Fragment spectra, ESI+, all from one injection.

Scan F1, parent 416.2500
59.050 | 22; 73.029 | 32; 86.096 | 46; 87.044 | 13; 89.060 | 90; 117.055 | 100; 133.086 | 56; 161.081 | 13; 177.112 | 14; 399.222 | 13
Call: The ion is C17H38NO10+. Elutes at 122 s.
Assigned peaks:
  399.222: C17H35O10+ (loss of NH3)
  177.112: C8H17O4+
  161.081: C7H13O4+
  133.086: C6H13O3+
  117.055: C5H9O3+
  89.060: C4H9O2+
  87.044: C4H7O2+
  73.029: C3H5O2+
  59.050: C3H7O+

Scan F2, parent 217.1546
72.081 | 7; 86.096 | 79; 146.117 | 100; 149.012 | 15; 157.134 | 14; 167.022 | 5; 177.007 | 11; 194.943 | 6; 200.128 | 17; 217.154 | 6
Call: C10H21N2O3+; most likely C10H20N2O3 as [M+H]+. No structure assigned. Elutes at 97 s.
Assigned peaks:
  217.154: C10H21N2O3+ (precursor)
  200.128: C10H18NO3+ (loss of NH3)
  157.134: C8H17N2O+ (loss of C2H4O2)
  146.117: C7H16NO2+ (loss of C3H5NO)
  86.096: C5H12N+ (loss of C5H9NO3)
  72.081: C4H10N+ (loss of C6H11NO3)

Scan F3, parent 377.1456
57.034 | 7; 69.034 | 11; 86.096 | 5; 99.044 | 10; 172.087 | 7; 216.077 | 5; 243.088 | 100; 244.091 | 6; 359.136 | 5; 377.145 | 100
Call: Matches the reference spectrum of Riboflavin. Formula C17H20N4O6, ion [M+H]+, structure Cc1cc2nc3c(=O)[nH]c(=O)nc-3n(CC(O)C(O)C(O)CO)c2cc1C. Elutes at 108 s.
Assigned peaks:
  377.145: C17H21N4O6+ (precursor)
  359.136: C17H19N4O5+ (loss of H2O)
  216.077: C11H10N3O2+ (loss of C6H11NO4)
  172.087: C10H10N3+
  99.044: C5H7O2+
  69.034: C4H5O+
  57.034: C3H5O+

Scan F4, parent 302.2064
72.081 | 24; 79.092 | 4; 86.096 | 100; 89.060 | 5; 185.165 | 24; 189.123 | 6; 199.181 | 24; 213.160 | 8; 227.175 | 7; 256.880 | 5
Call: C14H28N3O4+; most likely C14H27N3O4 as [M+H]+. No structure assigned. Elutes at 60 s.
Assigned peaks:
  227.175: C12H23N2O2+ (loss of C2H5NO2)
  213.160: C11H21N2O2+ (loss of C3H7NO2)
  199.181: C11H23N2O+ (loss of C3H5NO3)
  189.123: C8H17N2O3+ (loss of C6H11NO)
  185.165: C10H21N2O+ (loss of C4H7NO3)
  86.096: C5H12N+
  72.081: C4H10N+

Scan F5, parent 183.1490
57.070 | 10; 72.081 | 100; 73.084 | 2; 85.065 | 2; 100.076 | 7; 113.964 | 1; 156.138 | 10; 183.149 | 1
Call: The ion is C10H19N2O+. Elutes at 151 s.
Assigned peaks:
  183.149: C10H19N2O+ (precursor)
  156.138: C9H18NO+ (loss of HCN)
  100.076: C5H10NO+ (loss of C5H9N)
  72.081: C4H10N+ (loss of C6H9NO)
  57.070: C4H9+ (loss of C6H10N2O)

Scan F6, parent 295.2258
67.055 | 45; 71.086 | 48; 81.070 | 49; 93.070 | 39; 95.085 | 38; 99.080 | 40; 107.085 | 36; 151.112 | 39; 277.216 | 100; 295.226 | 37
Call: The ion is C18H31O3+. Elutes at 184 s.
Assigned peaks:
  295.226: C18H31O3+ (precursor)
  277.216: C18H29O2+ (loss of H2O)
  151.112: C10H15O+ (loss of C8H16O2)
  107.085: C8H11+ (loss of C10H20O3)
  99.080: C6H11O+ (loss of C12H20O2)
  95.085: C7H11+
  93.070: C7H9+
  81.070: C6H9+
  71.086: C5H11+
  67.055: C5H7+

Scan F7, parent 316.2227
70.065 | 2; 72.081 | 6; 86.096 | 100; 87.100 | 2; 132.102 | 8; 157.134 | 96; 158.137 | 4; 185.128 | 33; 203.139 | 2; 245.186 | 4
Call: C15H30N3O4+; most likely C15H29N3O4 as [M+H]+. No structure assigned. Elutes at 120 s.
Chance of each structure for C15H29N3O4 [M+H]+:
  Ala-Ile-Ile, CCC(C)C(NC(=O)C(NC(=O)C(C)N)C(C)CC)C(=O)O, p=0.08
  Ala-Ile-Leu, CCC(C)C(NC(=O)C(C)N)C(=O)NC(CC(C)C)C(=O)O, p=0.06
  Ala-Leu-Ile, CCC(C)C(NC(=O)C(CC(C)C)NC(=O)C(C)N)C(=O)O, p=0.05
  Ala-Leu-Leu, CC(C)CC(NC(=O)C(CC(C)C)NC(=O)C(C)N)C(=O)O, p=0.03
  none of these, p=0.78
Assigned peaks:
  245.186: C12H25N2O3+ (loss of C3H5NO)
  185.128: C9H17N2O2+ (loss of C6H13NO2)
  157.134: C8H17N2O+ (loss of C7H13NO3)
  132.102: C6H14NO2+ (loss of C9H16N2O2)
  86.096: C5H12N+
  72.081: C4H10N+

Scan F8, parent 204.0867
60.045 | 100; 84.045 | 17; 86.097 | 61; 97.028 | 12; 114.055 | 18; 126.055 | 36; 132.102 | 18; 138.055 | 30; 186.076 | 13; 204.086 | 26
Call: The ion is C8H14NO5+. Elutes at 41 s.
Assigned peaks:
  204.086: C8H14NO5+ (precursor)
  186.076: C8H12NO4+ (loss of H2O)
  138.055: C7H8NO2+ (loss of CH6O3)
  132.102: C6H14NO2+ (loss of C2O3)
  126.055: C6H8NO2+ (loss of C2H6O3)
  114.055: C5H8NO2+ (loss of C3H6O3)
  97.028: C5H5O2+ (loss of C3H9NO3)
  86.097: C5H12N+ (loss of C3H2O5)
  84.045: C4H6NO+ (loss of C4H8O4)
  60.045: C2H6NO+ (loss of C6H8O4)

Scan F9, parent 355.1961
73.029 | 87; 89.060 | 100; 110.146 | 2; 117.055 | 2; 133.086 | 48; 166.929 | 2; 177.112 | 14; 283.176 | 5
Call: C15H31O9+; most likely C15H30O9 as [M+H]+. No structure assigned. Elutes at 62 s.
Chance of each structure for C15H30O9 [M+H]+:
  O=COCCOCCOCCOCCOCCOCCOCCO (in silico), p=0.22
  none of these, p=0.78
Assigned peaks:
  283.176: C12H27O7+ (loss of C3H4O2)
  177.112: C8H17O4+ (loss of C7H14O5)
  133.086: C6H13O3+
  89.060: C4H9O2+
  73.029: C3H5O2+

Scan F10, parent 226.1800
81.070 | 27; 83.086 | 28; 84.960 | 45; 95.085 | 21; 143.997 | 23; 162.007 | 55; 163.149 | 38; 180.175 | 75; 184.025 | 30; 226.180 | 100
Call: The ion is C13H24NO2+. Elutes at 182 s.
Assigned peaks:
  226.180: C13H24NO2+ (precursor)
  180.175: C12H22N+ (loss of CH2O2)
  163.149: C12H19+ (loss of CH5NO2)
  95.085: C7H11+ (loss of C6H13NO2)
  83.086: C6H11+ (loss of C7H13NO2)
  81.070: C6H9+ (loss of C7H15NO2)

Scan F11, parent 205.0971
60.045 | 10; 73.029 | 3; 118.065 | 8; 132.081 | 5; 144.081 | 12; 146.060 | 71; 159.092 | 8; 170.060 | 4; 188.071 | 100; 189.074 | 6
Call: [M+H]+ of Tryptophan (C11H12N2O2); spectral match. NC(Cc1c[nH]c2ccccc12)C(=O)O Ambiguous: O=C(O)CNCc1c[nH]c2ccccc12 fits too. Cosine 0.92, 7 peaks. Elutes at 56 s.
Assigned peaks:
  188.071: C11H10NO2+ (loss of NH3)
  170.060: C11H8NO+ (loss of H2O + NH3)
  159.092: C10H11N2+ (loss of CH2O2)
  146.060: C9H8NO+ (loss of C2H5NO)
  144.081: C10H10N+ (loss of CH3NO2)
  132.081: C9H10N+ (loss of C2H3NO2)
  118.065: C8H8N+ (loss of C3H5NO2)

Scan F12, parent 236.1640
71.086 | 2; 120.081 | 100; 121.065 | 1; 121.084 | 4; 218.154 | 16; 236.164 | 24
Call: C14H22NO2+; most likely C14H21NO2 as [M+H]+. No structure assigned. Elutes at 178 s.
Assigned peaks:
  236.164: C14H22NO2+ (precursor)
  218.154: C14H20NO+ (loss of H2O)
  120.081: C8H10N+ (loss of C6H12O2)

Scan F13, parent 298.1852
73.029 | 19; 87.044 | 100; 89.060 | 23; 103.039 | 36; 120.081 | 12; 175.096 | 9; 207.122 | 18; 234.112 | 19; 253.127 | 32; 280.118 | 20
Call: C12H28NO7+; most likely C12H24O7 as [M+NH4]+. No structure assigned. Elutes at 40 s.
Chance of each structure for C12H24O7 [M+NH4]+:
  CCOC(=O)COCCOCCOCCOCCO, p=0.19
  O=CCOCCOCCOCCOCCOCCO, p=0.04
  none of these, p=0.77
Assigned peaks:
  253.127: C10H21O7+ (loss of C2H7N)
  207.122: C9H19O5+ (loss of C3H9NO2)
  103.039: C4H7O3+ (loss of C8H21NO4)
  89.060: C4H9O2+
  87.044: C4H7O2+
  73.029: C3H5O2+

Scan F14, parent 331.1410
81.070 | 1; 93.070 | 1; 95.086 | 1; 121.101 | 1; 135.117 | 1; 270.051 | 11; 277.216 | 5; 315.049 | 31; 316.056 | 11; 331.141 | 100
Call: No confident match or formula. Elutes at 178 s.

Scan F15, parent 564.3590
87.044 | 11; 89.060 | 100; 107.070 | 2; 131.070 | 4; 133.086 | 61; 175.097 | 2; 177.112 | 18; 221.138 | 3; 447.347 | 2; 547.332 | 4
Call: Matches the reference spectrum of dodecaethylene glycol. Formula C24H50O13, ion [M+NH4]+, structure OCCOCCOCCOCCOCCOCCOCCOCCOCCOCCOCCOCCO. Elutes at 125 s.
Assigned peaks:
  547.332: C24H51O13+ (loss of NH3)
  221.138: C10H21O5+ (piece *CCOCCOCCOCCOCCO)
  177.112: C8H17O4+ (piece *CCOCCOCCOCCO)
  175.097: C8H15O4+
  133.086: C6H13O3+ (piece *CCOCCOCCO)
  131.070: C6H11O3+
  89.060: C4H9O2+ (piece *CCOCCO)
  87.044: C4H7O2+

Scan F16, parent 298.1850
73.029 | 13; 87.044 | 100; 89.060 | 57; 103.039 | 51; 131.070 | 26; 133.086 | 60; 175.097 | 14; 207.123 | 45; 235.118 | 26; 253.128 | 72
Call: C12H28NO7+; most likely C12H24O7 as [M+NH4]+. No structure assigned. Elutes at 62 s.
Assigned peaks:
  253.128: C10H21O7+ (loss of C2H7N)
  235.118: C10H19O6+ (loss of C2H9NO)
  207.123: C9H19O5+ (loss of C3H9NO2)
  133.086: C6H13O3+ (loss of C6H15NO4)
  131.070: C6H11O3+ (loss of C6H17NO4)
  103.039: C4H7O3+ (loss of C8H21NO4)
  89.060: C4H9O2+
  87.044: C4H7O2+
  73.029: C3H5O2+

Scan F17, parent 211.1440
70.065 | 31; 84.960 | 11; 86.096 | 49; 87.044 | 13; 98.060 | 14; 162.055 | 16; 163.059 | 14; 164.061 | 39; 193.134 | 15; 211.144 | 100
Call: C11H19N2O2+; most likely C11H18N2O2 as [M+H]+. No structure assigned. Class: Carboxylic acids and derivatives. Elutes at 86 s.
Chance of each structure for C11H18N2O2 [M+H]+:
  Cyclo(proline-leucine), CC(C)CC1NC(=O)C2CCCN2C1=O, p=0.22
  none of these, p=0.78
Assigned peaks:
  211.144: C11H19N2O2+ (precursor)
  193.134: C11H17N2O+ (loss of H2O)
  98.060: C5H8NO+ (loss of C6H11NO)
  87.044: C4H7O2+ (loss of C7H12N2)
  86.096: C5H12N+ (loss of C6H7NO2)
  70.065: C4H8N+ (loss of C7H11NO2)

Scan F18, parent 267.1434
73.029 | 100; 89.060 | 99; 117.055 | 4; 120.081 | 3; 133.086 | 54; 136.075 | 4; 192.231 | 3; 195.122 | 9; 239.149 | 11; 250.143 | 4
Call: C11H23O7+; most likely C11H22O7 as [M+H]+. No structure assigned. Elutes at 44 s.
Chance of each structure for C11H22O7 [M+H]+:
  O=COCCOCCOCCOCCOCCO (in silico), p=0.22
  none of these, p=0.78
Assigned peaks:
  239.149: C10H23O6+ (loss of CO)
  195.122: C8H19O5+ (loss of C3H4O2)
  133.086: C6H13O3+ (loss of C5H10O4)
  89.060: C4H9O2+ (loss of C7H14O5)
  73.029: C3H5O2+ (loss of C8H18O5)

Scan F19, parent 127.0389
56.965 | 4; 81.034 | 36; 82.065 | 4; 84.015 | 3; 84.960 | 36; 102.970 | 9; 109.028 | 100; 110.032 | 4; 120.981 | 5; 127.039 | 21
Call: The ion is C6H7O3+. Elutes at 83 s.
Assigned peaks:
  127.039: C6H7O3+ (precursor)
  109.028: C6H5O2+ (loss of H2O)
  81.034: C5H5O+ (loss of CH2O2)

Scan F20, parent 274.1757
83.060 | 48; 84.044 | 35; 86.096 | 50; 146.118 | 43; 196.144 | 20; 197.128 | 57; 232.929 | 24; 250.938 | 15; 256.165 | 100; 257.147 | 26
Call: C12H24N3O4+; most likely C12H23N3O4 as [M+H]+. No structure assigned. Elutes at 99 s.
Assigned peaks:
  256.165: C12H22N3O3+ (loss of H2O)
  197.128: C10H17N2O2+ (loss of C2H7NO2)
  196.144: C10H18N3O+ (loss of C2H6O3)
  146.118: C7H16NO2+ (loss of C5H8N2O2)
  86.096: C5H12N+ (loss of C7H12N2O4)
  84.044: C4H6NO+ (loss of C8H18N2O3)
  83.060: C4H7N2+ (loss of C8H17NO4)

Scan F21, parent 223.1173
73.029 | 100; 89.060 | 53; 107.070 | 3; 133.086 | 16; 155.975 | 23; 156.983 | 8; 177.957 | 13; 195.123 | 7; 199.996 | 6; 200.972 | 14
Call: C9H19O6+; most likely C9H18O6 as [M+H]+. No structure assigned. Class: Carboxylic acids and derivatives. Elutes at 84 s.
Chance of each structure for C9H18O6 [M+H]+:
  2-[2-[2-(2-hydroxyethoxy)ethoxy]ethoxy]ethyl formate, O=COCCOCCOCCOCCO, p=0.62
  none of these, p=0.38
Assigned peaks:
  195.123: C8H19O5+ (loss of CO)
  133.086: C6H13O3+ (loss of C3H6O3)
  89.060: C4H9O2+ (loss of C5H10O4)
  73.029: C3H5O2+ (loss of C6H14O4)

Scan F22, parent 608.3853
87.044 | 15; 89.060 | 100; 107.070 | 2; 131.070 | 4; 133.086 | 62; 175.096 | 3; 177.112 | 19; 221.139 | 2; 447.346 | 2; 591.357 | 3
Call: Tentative: HO-PEG13-OH (C26H54O14, [M+NH4]+), OCCOCCOCCOCCOCCOCCOCCOCCOCCOCCOCCOCCOCCO, or a close isomer. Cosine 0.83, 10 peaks. Elutes at 129 s.
Assigned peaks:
  221.139: C10H21O5+
  177.112: C8H17O4+
  133.086: C6H13O3+
  89.060: C4H9O2+
  87.044: C4H7O2+

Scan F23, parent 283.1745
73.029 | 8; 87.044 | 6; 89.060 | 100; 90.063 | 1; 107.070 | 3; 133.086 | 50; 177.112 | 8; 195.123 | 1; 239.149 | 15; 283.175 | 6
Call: Level 2: Hexaethylene glycol | C12H26O7 | [M+H]+ | OCCOCCOCCOCCOCCOCCO. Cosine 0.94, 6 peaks. Elutes at 76 s.
Assigned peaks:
  283.175: C12H27O7+ (precursor)
  239.149: C10H23O6+ (loss of C2H4O)
  195.123: C8H19O5+ (piece *OCCOCCOCCOCCO)
  177.112: C8H17O4+ (piece *CCOCCOCCOCCO)
  133.086: C6H13O3+ (piece *CCOCCOCCO)
  89.060: C4H9O2+ (piece *CCOCCO)
  87.044: C4H7O2+ (loss of C8H20O5)

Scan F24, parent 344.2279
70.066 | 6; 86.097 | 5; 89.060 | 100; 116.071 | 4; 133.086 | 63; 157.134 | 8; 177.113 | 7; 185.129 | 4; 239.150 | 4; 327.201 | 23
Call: Best structure, with high confidence: heptaethylene glycol, OCCOCCOCCOCCOCCOCCOCCO (C14H30O8, [M+NH4]+). Elutes at 48 s.
Chance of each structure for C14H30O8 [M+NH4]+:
  heptaethylene glycol, OCCOCCOCCOCCOCCOCCOCCO, p=0.94
  none of these, p=0.06
Assigned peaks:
  327.201: C14H31O8+ (loss of NH3)
  239.150: C10H23O6+ (piece *OCCOCCOCCOCCOCCO)
  177.113: C8H17O4+ (piece *CCOCCOCCOCCO)
  133.086: C6H13O3+ (piece *CCOCCOCCO)
  89.060: C4H9O2+ (piece *CCOCCO)

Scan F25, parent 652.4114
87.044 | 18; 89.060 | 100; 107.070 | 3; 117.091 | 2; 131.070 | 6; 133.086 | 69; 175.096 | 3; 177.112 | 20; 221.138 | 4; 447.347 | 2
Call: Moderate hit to HO-PEG14-OH, OCCOCCOCCOCCOCCOCCOCCOCCOCCOCCOCCOCCOCCOCCO; C28H58O15 as [M+NH4]+. The formula is firmer than the structure. Elutes at 132 s.
Assigned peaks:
  221.138: C10H21O5+
  177.112: C8H17O4+
  175.096: C8H15O4+
  133.086: C6H13O3+
  131.070: C6H11O3+
  117.091: C6H13O2+
  89.060: C4H9O2+
  87.044: C4H7O2+

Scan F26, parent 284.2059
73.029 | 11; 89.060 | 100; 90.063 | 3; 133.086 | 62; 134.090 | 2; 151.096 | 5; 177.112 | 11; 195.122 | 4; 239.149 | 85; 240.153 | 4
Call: C12H30NO6+; most likely C12H26O6 as [M+NH4]+. No structure assigned. Elutes at 59 s.
Chance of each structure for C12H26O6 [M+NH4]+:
  3,6,9,12,15-Pentaoxaheptadecan-1-ol, CCOCCOCCOCCOCCOCCO, p=0.54
  none of these, p=0.46
Assigned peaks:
  239.149: C10H23O6+ (loss of C2H7N)
  151.096: C6H15O4+ (loss of C6H15NO2)
  133.086: C6H13O3+ (loss of C6H17NO3)
  89.060: C4H9O2+ (loss of C8H21NO4)
  73.029: C3H5O2+

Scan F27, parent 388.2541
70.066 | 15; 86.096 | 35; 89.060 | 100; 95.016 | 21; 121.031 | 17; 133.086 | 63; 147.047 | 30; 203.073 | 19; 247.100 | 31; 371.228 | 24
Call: The ion is C16H38NO9+. Elutes at 110 s.
Assigned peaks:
  371.228: C16H35O9+ (loss of NH3)
  133.086: C6H13O3+
  89.060: C4H9O2+

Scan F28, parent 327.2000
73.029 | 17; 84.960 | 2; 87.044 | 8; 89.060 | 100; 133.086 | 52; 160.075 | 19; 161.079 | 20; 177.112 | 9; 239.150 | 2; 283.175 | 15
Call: [M+H]+ of C14H30O8: heptaethylene glycol, OCCOCCOCCOCCOCCOCCOCCO, or an isomer much like it. Class: Organooxygen compounds. Elutes at 139 s.
Chance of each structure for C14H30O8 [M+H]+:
  heptaethylene glycol, OCCOCCOCCOCCOCCOCCOCCO, p=0.47
  none of these, p=0.53
Assigned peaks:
  283.175: C12H27O7+ (loss of C2H4O)
  177.112: C8H17O4+ (loss of C6H14O4)
  133.086: C6H13O3+ (loss of C8H18O5)
  89.060: C4H9O2+
  87.044: C4H7O2+
  73.029: C3H5O2+

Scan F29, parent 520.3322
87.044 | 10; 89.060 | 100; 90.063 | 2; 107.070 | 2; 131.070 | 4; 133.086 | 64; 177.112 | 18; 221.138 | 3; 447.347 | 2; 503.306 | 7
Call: [M+NH4]+ of undecaethylene glycol (C22H46O12); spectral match. OCCOCCOCCOCCOCCOCCOCCOCCOCCOCCOCCO. Elutes at 123 s.
Assigned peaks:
  503.306: C22H47O12+ (loss of NH3)
  221.138: C10H21O5+ (piece *CCOCCOCCOCCOCCO)
  177.112: C8H17O4+ (piece *CCOCCOCCOCCO)
  133.086: C6H13O3+ (piece *CCOCCOCCO)
  131.070: C6H11O3+
  89.060: C4H9O2+ (piece *CCOCCO)
  87.044: C4H7O2+

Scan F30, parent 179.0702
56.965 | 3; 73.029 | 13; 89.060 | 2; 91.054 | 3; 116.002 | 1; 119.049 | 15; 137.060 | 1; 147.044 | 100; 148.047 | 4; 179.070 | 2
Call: The ion is C10H11O3+. Elutes at 167 s.
Assigned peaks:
  179.070: C10H11O3+ (precursor)
  147.044: C9H7O2+ (loss of CH4O)
  119.049: C8H7O+ (loss of C2H4O2)
  73.029: C3H5O2+ (loss of C7H6O)

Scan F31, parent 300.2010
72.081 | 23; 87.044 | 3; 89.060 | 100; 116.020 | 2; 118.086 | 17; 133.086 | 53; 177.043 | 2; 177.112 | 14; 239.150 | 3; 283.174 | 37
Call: The ion is C12H30NO7+. Elutes at 151 s.
Assigned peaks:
  283.174: C12H27O7+ (loss of NH3)
  133.086: C6H13O3+ (loss of C6H17NO4)
  89.060: C4H9O2+

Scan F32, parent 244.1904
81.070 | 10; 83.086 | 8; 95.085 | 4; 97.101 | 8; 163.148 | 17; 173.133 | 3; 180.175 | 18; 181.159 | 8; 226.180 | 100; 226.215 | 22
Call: C13H26NO3+; most likely C13H25NO3 as [M+H]+. No structure assigned. Elutes at 182 s.
Chance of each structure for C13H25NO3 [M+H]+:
  13-amino-13-oxotridecanoic acid, NC(=O)CCCCCCCCCCCC(=O)O (in silico), p=0.21
  none of these, p=0.79
Assigned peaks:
  226.180: C13H24NO2+ (loss of H2O)
  181.159: C12H21O+ (loss of CH5NO2)
  180.175: C12H22N+ (loss of CH2O2 + H2O)
  163.148: C12H19+ (loss of CH7NO3)
  97.101: C7H13+ (loss of C6H13NO3)
  95.085: C7H11+ (loss of C6H15NO3)
  83.086: C6H11+ (loss of C7H15NO3)
  81.070: C6H9+ (loss of C7H17NO3)

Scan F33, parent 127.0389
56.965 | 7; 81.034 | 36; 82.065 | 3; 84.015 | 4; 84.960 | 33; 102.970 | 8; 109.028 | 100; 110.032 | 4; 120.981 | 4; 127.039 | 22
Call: The ion is C6H7O3+. Elutes at 41 s.
Assigned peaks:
  127.039: C6H7O3+ (precursor)
  109.028: C6H5O2+ (loss of H2O)
  81.034: C5H5O+ (loss of CH2O2)

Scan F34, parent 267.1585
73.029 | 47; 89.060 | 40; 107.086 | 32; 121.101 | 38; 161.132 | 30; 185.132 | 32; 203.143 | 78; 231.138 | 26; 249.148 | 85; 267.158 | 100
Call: The ion is C15H23O4+. Elutes at 147 s.
Assigned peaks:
  267.158: C15H23O4+ (precursor)
  249.148: C15H21O3+ (loss of H2O)
  231.138: C15H19O2+ (loss of 2 H2O)
  203.143: C14H19O+ (loss of CH2O2 + H2O)
  185.132: C14H17+ (loss of CH6O4)
  161.132: C12H17+ (loss of C3H6O4)
  121.101: C9H13+ (loss of C6H10O4)
  107.086: C8H11+ (loss of C7H12O4)
  73.029: C3H5O2+ (loss of C12H18O2)

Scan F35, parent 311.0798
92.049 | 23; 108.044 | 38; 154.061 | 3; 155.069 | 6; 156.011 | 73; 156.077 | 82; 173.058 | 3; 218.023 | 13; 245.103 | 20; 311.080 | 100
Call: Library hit: Sulfadimethoxine; C12H14N4O4S; [M+H]+; COc1cc(NS(=O)(=O)c2ccc(N)cc2)nc(OC)n1. Alternative with the same formula: Sulfadoxine (COc1ncnc(NS(=O)(=O)c2ccc(N)cc2)c1OC). Elutes at 155 s.
Assigned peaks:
  311.080: C12H15N4O4S+ (precursor)
  245.103: C12H13N4O2+ (loss of H2O2S)
  218.023: C6H8N3O4S+ (loss of C6H7N)
  156.077: C6H10N3O2+ (loss of C6H5NO2S)
  156.011: C6H6NO2S+ (loss of C6H9N3O2)
  154.061: C6H8N3O2+ (loss of C6H7NO2S)
  108.044: C6H6NO+
  92.049: C6H6N+

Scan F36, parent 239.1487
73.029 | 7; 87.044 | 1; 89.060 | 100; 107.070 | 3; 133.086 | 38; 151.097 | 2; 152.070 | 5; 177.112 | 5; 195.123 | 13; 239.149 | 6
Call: The ion is C10H23O6+. May be an in-source fragment. Elutes at 79 s.
Assigned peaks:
  239.149: C10H23O6+ (precursor)
  195.123: C8H19O5+ (loss of C2H4O)
  177.112: C8H17O4+ (loss of C2H6O2)
  133.086: C6H13O3+ (loss of C4H10O3)
  89.060: C4H9O2+ (loss of C6H14O4)
  73.029: C3H5O2+ (loss of C7H18O4)

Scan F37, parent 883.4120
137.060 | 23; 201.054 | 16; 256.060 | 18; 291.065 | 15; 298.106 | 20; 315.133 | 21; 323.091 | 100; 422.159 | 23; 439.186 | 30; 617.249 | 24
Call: Unassigned. Elutes at 165 s.

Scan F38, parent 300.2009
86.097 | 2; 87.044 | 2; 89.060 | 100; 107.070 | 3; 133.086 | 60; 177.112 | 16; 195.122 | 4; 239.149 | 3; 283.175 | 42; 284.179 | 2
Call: Best structure, with high confidence: Hexaethylene glycol, OCCOCCOCCOCCOCCOCCO (C12H26O7, [M+NH4]+). Elutes at 83 s.
Chance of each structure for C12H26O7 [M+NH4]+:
  Hexaethylene glycol, OCCOCCOCCOCCOCCOCCO, p=0.95
  none of these, p=0.05
Assigned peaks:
  283.175: C12H27O7+ (loss of NH3)
  133.086: C6H13O3+ (piece *CCOCCOCCO)
  89.060: C4H9O2+ (piece *CCOCCO)

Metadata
Source given for the study: environmental samples
MS platform: Q Exactive
Preparation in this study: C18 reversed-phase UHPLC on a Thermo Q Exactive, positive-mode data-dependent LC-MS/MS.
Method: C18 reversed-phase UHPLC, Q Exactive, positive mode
Data set: EMP 500 Metabolomics
